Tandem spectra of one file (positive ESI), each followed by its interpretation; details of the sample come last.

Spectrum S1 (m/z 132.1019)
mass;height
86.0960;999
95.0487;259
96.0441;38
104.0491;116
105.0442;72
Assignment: C6H14NO2+; most likely C6H13NO2 as [M+H]+. No structure assigned. Likely class: Carboxylic acids and derivatives. Confidence 0.98. It comes off at 2.7 min.
Possible structures for C6H13NO2 [M+H]+ (probability): Isoleucine, CCC(C)C(N)C(=O)O 25%; Leucine, CC(C)CC(N)C(=O)O 3%; something else 72%

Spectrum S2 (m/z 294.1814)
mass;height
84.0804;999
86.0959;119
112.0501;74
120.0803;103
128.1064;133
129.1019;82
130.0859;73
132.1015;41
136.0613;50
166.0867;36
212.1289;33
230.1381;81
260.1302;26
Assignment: The ion is C15H24N3O3+. Confidence 1.00. It comes off at 2.8 min.

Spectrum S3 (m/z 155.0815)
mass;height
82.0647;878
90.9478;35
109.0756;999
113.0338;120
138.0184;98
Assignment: Assigned ions: 109.0756 C6H9N2+, 82.0647 C5H8N+. C7H11N2O2+; most likely C7H10N2O2 as [M+H]+. No structure assigned. Confidence 0.90. It comes off at 2.7 min.

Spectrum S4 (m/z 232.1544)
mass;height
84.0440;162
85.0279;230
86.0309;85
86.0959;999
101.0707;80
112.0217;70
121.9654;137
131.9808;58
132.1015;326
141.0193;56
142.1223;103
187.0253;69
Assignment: Main product ions: 132.1015 C6H14NO2+, 86.0959 C5H12N+, 85.0279 C4H5O2+, 84.0440 C4H6NO+. The ion is C11H22NO4+. Likely class: Carboxylic acids and derivatives. Confidence 0.97. It comes off at 2.1 min.

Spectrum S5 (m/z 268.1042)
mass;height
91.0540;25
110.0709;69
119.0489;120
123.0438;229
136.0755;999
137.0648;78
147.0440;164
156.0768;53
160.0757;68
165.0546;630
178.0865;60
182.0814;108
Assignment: Fragment formulas: 156.0768 C6H10N3O2+, 136.0755 C8H10NO+, 123.0438 C7H7O2+, 110.0709 C5H8N3+. Precursor ion composition C10H14N5O4+; no structure assigned. It comes off at 2.8 min.

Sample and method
Source: Sorghum bicolor
Instrument: Orbitrap Fusion
Material: root
Method: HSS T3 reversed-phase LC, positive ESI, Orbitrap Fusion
Strain: accession PI29
Title: Sorghum Root Metabolomics
